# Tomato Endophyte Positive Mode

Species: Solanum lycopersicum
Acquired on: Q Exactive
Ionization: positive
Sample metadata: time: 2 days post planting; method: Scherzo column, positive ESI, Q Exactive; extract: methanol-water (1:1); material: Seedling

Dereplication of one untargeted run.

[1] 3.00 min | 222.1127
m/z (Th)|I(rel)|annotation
91.0542|40|C7H7+ loss of C5H9NO3
107.0492|6|C7H7O+ loss of C5H9NO2
118.0413|11|C8H6O+•
119.0492|69|C8H7O+ loss of C4H9NO2
121.0647|3|C8H9O+ loss of C4H7NO2
135.0440|37|C8H7O2+ loss of C4H9NO
163.0391|17|C9H7O3+ loss of C3H9N
178.1227|53|C11H16NO+ loss of CO2
222.1126|100|C12H16NO3+ (precursor)
Which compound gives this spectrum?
The ion is C12H16NO3+.

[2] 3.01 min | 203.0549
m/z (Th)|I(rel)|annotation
73.0287|8|C3H5O2+ loss of C5H6O4
84.9599|9|
85.0285|4|C4H5O2+ loss of C4H6O4
87.0441|42|C4H7O2+ loss of C4H4O4
101.0233|23|C4H5O3+ loss of C4H6O3
103.0240|6|
112.1123|13|
115.0390|37|C5H7O3+ loss of C3H4O3
117.0545|5|C5H9O3+ loss of C3H2O3
120.9809|4|
121.0350|4|
129.0181|9|C5H5O4+ loss of C3H6O2
129.0548|6|C6H9O3+ loss of C2H2O3
129.1384|9|
130.0651|20|
131.0188|12|
143.0340|100|C6H7O4+ loss of C2H4O2
147.0443|7|
148.9768|5|
157.0135|11|C6H5O5+ loss of C2H6O
157.0497|5|C7H9O4+ loss of CH2O2
157.0761|56|
161.0445|23|C6H9O5+ loss of C2H2O
175.0092|5|
175.0240|7|C6H7O6+ loss of C2H4
175.0599|5|C7H11O5+ loss of CO
192.9110|7|
203.0527|45|C8H11O6+ (precursor)
What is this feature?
The ion is C8H11O6+.

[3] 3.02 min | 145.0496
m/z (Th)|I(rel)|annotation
71.0494|26|C4H7O+ loss of C2H2O3
81.0336|11|C5H5O+ loss of CH2O2 + H2O
83.0129|3|
85.0285|15|C4H5O2+ loss of C2H4O2
97.0077|4|
97.0284|4|
99.0441|100|C5H7O2+ loss of CH2O2
121.9662|12|
122.0192|24|
127.0390|22|C6H7O3+ loss of H2O
145.0496|17|C6H9O4+ (precursor)
Annotation?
The ion is C6H9O4+.

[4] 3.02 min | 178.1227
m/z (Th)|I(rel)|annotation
91.0542|40|C7H7+ loss of C4H9NO
119.0492|75|C8H7O+ loss of C3H9N
132.0655|4|
150.0550|9|
172.9413|4|
178.1226|100|C11H16NO+ (precursor)
What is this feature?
The ion is C11H16NO+.
Ranked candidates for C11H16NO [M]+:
- [(E)-2-(4-hydroxyphenyl)ethenyl]-trimethylazanium, C[N+](C)(C)C=Cc1ccc(O)cc1 (12%)
- trimethyl(phenacyl)azanium, C[N+](C)(C)CC(=O)c1ccccc1 (10%)
- trimethyl-(4-methylbenzoyl)azanium, Cc1ccc(C(=O)[N+](C)(C)C)cc1 (6%)
- (2-formylphenyl)methyl-trimethylazanium, C[N+](C)(C)Cc1ccccc1C=O (5%)
- none of these (67%)

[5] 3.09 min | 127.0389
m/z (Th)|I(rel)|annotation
71.0494|12|C4H7O+ loss of C2O2
81.0337|35|C5H5O+ loss of CH2O2
83.0130|2|C4H3O2+ loss of C2H4O
83.0493|2|
85.0285|3|C4H5O2+ loss of C2H2O
97.0285|3|
99.0441|17|C5H7O2+ loss of CO
109.0285|50|C6H5O2+ loss of H2O
110.0238|2|
127.0391|100|C6H7O3+ (precursor)
Best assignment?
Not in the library, but it fragments like a known compound (Cc1cc(O)c(C)o1) offset by +13.9793 = +O -H2. Likely C6H6O3, observed as [M+H]+. Reads as CH2 oxidized to a carbonyl. The formula is firmer than the structure.

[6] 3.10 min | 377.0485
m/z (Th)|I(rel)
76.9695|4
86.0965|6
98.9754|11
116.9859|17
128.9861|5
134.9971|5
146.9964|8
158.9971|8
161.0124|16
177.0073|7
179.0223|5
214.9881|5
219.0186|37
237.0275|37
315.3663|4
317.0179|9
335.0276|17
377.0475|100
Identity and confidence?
Unassigned.

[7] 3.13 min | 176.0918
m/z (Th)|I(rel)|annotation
70.0654|100|C4H8N+ loss of C3H6O4
71.0494|83|C4H7O+ loss of C3H7NO3
88.0757|57|C4H10NO+ loss of C3H4O3
95.0127|5|C5H3O2+ loss of C2H11NO2
99.0441|4|C5H7O2+ loss of C2H7NO2
116.0706|4|C5H10NO2+ loss of C2H4O2
117.0546|11|C5H9O3+ loss of C2H5NO
130.0863|90|C6H12NO2+ loss of CH2O2
134.0811|40|C5H12NO3+ loss of C2H2O
176.0918|7|C7H14NO4+ (precursor)
What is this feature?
C7H14NO4+; most likely C7H13NO4 as [M+H]+. No structure assigned.
Ranked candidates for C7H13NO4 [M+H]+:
- 5-acetamido-2-hydroxypentanoic acid, CC(=O)NCCCC(O)C(=O)O (11%)
- 2-acetamido-5-hydroxypentanoic acid, CC(=O)NC(CCCO)C(=O)O (in silico) (7%)
- none of these (82%)

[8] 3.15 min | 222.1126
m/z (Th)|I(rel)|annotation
91.0542|38|C7H7+ loss of C5H9NO3
107.0492|7|C7H7O+ loss of C5H9NO2
118.0412|12|C8H6O+•
119.0491|67|C8H7O+ loss of C4H9NO2
135.0440|36|C8H7O2+ loss of C4H9NO
163.0390|15|C9H7O3+ loss of C3H9N
178.1226|48|C11H16NO+ loss of CO2
222.1126|100|C12H16NO3+ (precursor)
Which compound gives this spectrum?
The ion is C12H16NO3+.

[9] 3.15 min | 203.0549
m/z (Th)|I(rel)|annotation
73.0287|5|C3H5O2+ loss of C5H6O4
84.9598|7|
86.0967|7|
87.0441|44|C4H7O2+ loss of C4H4O4
100.0243|4|
101.0235|11|C4H5O3+ loss of C4H6O3
103.0241|5|
112.1120|8|
115.0390|30|C5H7O3+ loss of C3H4O3
117.0547|4|C5H9O3+ loss of C3H2O3
129.0181|5|C5H5O4+ loss of C3H6O2
129.1386|6|
130.0654|10|
131.0190|5|
132.1015|5|
143.0340|100|C6H7O4+ loss of C2H4O2
147.0440|5|
148.9769|4|
157.0130|7|C6H5O5+ loss of C2H6O
157.0500|3|
157.0761|31|
161.0444|23|C6H9O5+ loss of C2H2O
175.0242|4|
175.0603|5|C7H11O5+ loss of CO
186.0914|6|
192.9114|4|
203.0529|41|C8H11O6+ (precursor)
Which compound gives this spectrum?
The ion is C8H11O6+.

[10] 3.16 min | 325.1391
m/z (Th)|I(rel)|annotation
145.0760|100|C9H9N2+ loss of C6H12O6
163.0867|47|C9H11N2O+ loss of C6H10O5
325.1392|81|C15H21N2O6+ (precursor)
Which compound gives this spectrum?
C15H21N2O6+; most likely C15H20N2O6 as [M+H]+. No structure assigned. Likely class: Organooxygen compounds.
Ranked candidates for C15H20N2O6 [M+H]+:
- Cc1ccc2nc(COC3OC(CO)C(O)C(O)C3O)[nH]c2c1 (in silico) (14%)
- none of these (86%)

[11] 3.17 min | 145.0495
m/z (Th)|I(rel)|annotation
71.0494|28|C4H7O+ loss of C2H2O3
81.0336|11|C5H5O+ loss of CH2O2 + H2O
85.0285|18|C4H5O2+ loss of C2H4O2
97.0078|3|
97.0284|6|C5H5O2+ loss of CH4O2
99.0440|100|C5H7O2+ loss of CH2O2
121.9661|11|
122.0192|21|
127.0389|22|C6H7O3+ loss of H2O
145.0495|17|C6H9O4+ (precursor)
Annotation?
The ion is C6H9O4+.

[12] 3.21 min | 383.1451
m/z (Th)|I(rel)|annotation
85.0285|19|C4H5O2+
130.0652|35|C9H8N+
132.0444|8|C8H6NO+
144.0806|15|C10H10N+
145.0760|18|C9H9N2+
146.0601|6|C9H8NO+
157.0762|47|C10H9N2+
158.0602|37|C10H8NO+
159.0920|8|C10H11N2+
172.0757|9|C11H10NO+
175.0867|61|C10H11N2O+
183.0917|11|C12H11N2+
185.0710|9|C11H9N2O+ loss of C6H14O7
199.0867|10|C12H11N2O+ loss of C5H12O7
200.0706|16|C12H10NO2+ loss of C5H13NO6
203.0815|100|C11H11N2O2+ loss of C6H12O6
209.0715|7|C13H9N2O+ loss of C4H14O7
217.0974|36|C12H13N2O2+ loss of C5H10O6
221.0923|38|C11H13N2O3+ loss of C6H10O5
227.0816|12|
231.0764|7|C12H11N2O3+ loss of C5H12O5
245.0920|22|C13H13N2O3+ loss of C4H10O5
263.1024|36|C13H15N2O4+ loss of C4H8O4
299.1025|6|C16H15N2O4+ loss of CH8O4
347.1241|9|C17H19N2O6+ loss of 2 H2O
348.1074|9|C17H18NO7+ loss of H2O + NH3
365.1346|24|C17H21N2O7+ loss of H2O
383.1445|17|C17H23N2O8+ (precursor)
Identity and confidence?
C17H23N2O8+; most likely C17H22N2O8 as [M+H]+. No structure assigned.

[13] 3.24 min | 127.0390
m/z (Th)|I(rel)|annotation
71.0494|13|C4H7O+ loss of C2O2
81.0337|32|C5H5O+ loss of CH2O2
81.0700|2|
85.0284|3|C4H5O2+ loss of C2H2O
97.0284|2|
99.0440|15|C5H7O2+ loss of CO
109.0284|48|C6H5O2+ loss of H2O
110.0239|2|
127.0390|100|C6H7O3+ (precursor)
What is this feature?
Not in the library, but it fragments like a known compound (Cc1cc(O)c(C)o1) offset by +13.9793 = +O -H2. So [M+H]+ of C6H6O3. Probably CH2 oxidized to a carbonyl; the site is not known. The scaffold is a hypothesis.

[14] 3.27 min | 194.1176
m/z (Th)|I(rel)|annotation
107.0492|14|C7H7O+ loss of C4H9NO
135.0440|97|C8H7O2+ loss of C3H9N
194.1176|100|C11H16NO2+ (precursor)
Annotation?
The ion is C11H16NO2+.

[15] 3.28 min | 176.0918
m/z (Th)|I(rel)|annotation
70.0655|100|C4H8N+ loss of C3H6O4
71.0495|82|C4H7O+ loss of C3H7NO3
88.0758|57|C4H10NO+ loss of C3H4O3
99.0442|5|C5H7O2+ loss of C2H7NO2
116.0706|4|C5H10NO2+ loss of C2H4O2
117.0547|10|C5H9O3+ loss of C2H5NO
130.0863|89|C6H12NO2+ loss of CH2O2
134.0812|38|C5H12NO3+ loss of C2H2O
176.0921|6|C7H14NO4+ (precursor)
What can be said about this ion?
C7H14NO4+; most likely C7H13NO4 as [M+H]+. No structure assigned.
Ranked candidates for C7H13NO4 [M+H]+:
- 5-acetamido-2-hydroxypentanoic acid, CC(=O)NCCCC(O)C(=O)O (11%)
- 2-acetamido-5-hydroxypentanoic acid, CC(=O)NC(CCCO)C(=O)O (in silico) (7%)
- none of these (82%)

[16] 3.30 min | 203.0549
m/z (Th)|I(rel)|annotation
84.9599|5|
85.0284|4|
86.0966|6|
87.0441|41|C4H7O2+ loss of C4H4O4
101.0233|9|C4H5O3+ loss of C4H6O3
112.1121|11|
115.0389|33|C5H7O3+ loss of C3H4O3
117.0548|7|C5H9O3+ loss of C3H2O3
125.9608|4|
129.0181|4|
129.1385|4|
130.0649|15|
131.0189|4|
132.1019|5|
143.0340|100|C6H7O4+ loss of C2H4O2
146.9614|4|
147.0440|7|
148.9771|5|
157.0134|5|C6H5O5+ loss of C2H6O
157.0496|4|
157.0761|48|
160.0759|4|
161.0445|24|C6H9O5+ loss of C2H2O
174.0917|9|
175.0600|6|C7H11O5+ loss of CO
186.0913|15|
192.9115|5|
203.0529|41|C8H11O6+ (precursor)
Identity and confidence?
The ion is C8H11O6+.

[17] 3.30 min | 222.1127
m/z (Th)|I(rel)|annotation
91.0542|38|C7H7+ loss of C5H9NO3
107.0491|6|C7H7O+ loss of C5H9NO2
118.0412|11|C8H6O+•
119.0491|67|C8H7O+ loss of C4H9NO2
121.0647|2|
135.0440|36|C8H7O2+ loss of C4H9NO
163.0390|18|C9H7O3+ loss of C3H9N
178.1227|50|C11H16NO+ loss of CO2
222.1126|100|C12H16NO3+ (precursor)
Which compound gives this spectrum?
The ion is C12H16NO3+.

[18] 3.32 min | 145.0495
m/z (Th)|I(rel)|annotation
71.0495|24|C4H7O+ loss of C2H2O3
81.0337|9|C5H5O+ loss of CH2O2 + H2O
85.0285|15|C4H5O2+ loss of C2H4O2
97.0078|4|
97.0285|4|
99.0441|100|C5H7O2+ loss of CH2O2
121.9662|11|
122.0193|22|
127.0390|21|C6H7O3+ loss of H2O
145.0496|17|C6H9O4+ (precursor)
Which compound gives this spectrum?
The ion is C6H9O4+.

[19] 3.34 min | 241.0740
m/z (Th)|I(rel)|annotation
85.0649|100|C5H9O+ loss of C3H8O5S
103.0754|9|C5H11O2+ loss of C3H6O4S
120.9955|4|
135.0474|3|
223.0638|13|C8H15O5S+ loss of H2O
241.0742|17|C8H17O6S+ (precursor)
Annotation?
C8H17O6S+; most likely C8H16O6S as [M+H]+. No structure assigned.

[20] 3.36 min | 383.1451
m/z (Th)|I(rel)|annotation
85.0285|22|C4H5O2+
97.0283|6|C5H5O2+
130.0651|36|C9H8N+
132.0444|8|C8H6NO+
144.0807|18|C10H10N+
145.0761|19|C9H9N2+
146.0601|6|C9H8NO+
157.0761|48|C10H9N2+
158.0602|37|C10H8NO+
159.0919|8|C10H11N2+
172.0759|10|C11H10NO+
175.0866|56|C10H11N2O+
183.0920|13|C12H11N2+
185.0709|10|C11H9N2O+ loss of C6H14O7
199.0868|8|C12H11N2O+ loss of C5H12O7
200.0707|16|C12H10NO2+ loss of C5H13NO6
203.0815|100|C11H11N2O2+ loss of C6H12O6
209.0713|7|C13H9N2O+ loss of C4H14O7
217.0973|31|C12H13N2O2+ loss of C5H10O6
221.0922|37|C11H13N2O3+ loss of C6H10O5
227.0815|10|
231.0761|7|C12H11N2O3+ loss of C5H12O5
245.0919|23|C13H13N2O3+ loss of C4H10O5
263.1024|31|C13H15N2O4+ loss of C4H8O4
347.1239|8|C17H19N2O6+ loss of 2 H2O
348.1080|8|C17H18NO7+ loss of H2O + NH3
365.1347|24|C17H21N2O7+ loss of H2O
383.1447|15|C17H23N2O8+ (precursor)
Identity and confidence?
C17H23N2O8+; most likely C17H22N2O8 as [M+H]+. No structure assigned.

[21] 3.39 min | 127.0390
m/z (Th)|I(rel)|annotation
71.0495|13|C4H7O+ loss of C2O2
81.0337|38|C5H5O+ loss of CH2O2
85.0285|3|C4H5O2+ loss of C2H2O
97.0285|2|
99.0441|24|C5H7O2+ loss of CO
109.0285|59|C6H5O2+ loss of H2O
110.0239|3|
116.9724|2|
127.0391|100|C6H7O3+ (precursor)
What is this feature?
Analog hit: a known compound | Cc1cc(O)c(C)o1 | [M+H]+ | delta +13.9793 | +O -H2. Ion C6H7O3+, neutral C6H6O3. Suggests CH2 oxidized to a carbonyl. Treat the relationship as a lead only.

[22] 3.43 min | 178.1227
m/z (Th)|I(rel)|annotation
91.0542|38|C7H7+ loss of C4H9NO
119.0492|75|C8H7O+ loss of C3H9N
150.0551|9|
172.9418|5|
178.1226|100|C11H16NO+ (precursor)
Which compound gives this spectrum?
The ion is C11H16NO+.
Ranked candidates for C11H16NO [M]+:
- [(E)-2-(4-hydroxyphenyl)ethenyl]-trimethylazanium, C[N+](C)(C)C=Cc1ccc(O)cc1 (12%)
- trimethyl(phenacyl)azanium, C[N+](C)(C)CC(=O)c1ccccc1 (10%)
- trimethyl-(4-methylbenzoyl)azanium, Cc1ccc(C(=O)[N+](C)(C)C)cc1 (6%)
- (2-formylphenyl)methyl-trimethylazanium, C[N+](C)(C)Cc1ccccc1C=O (5%)
- none of these (67%)
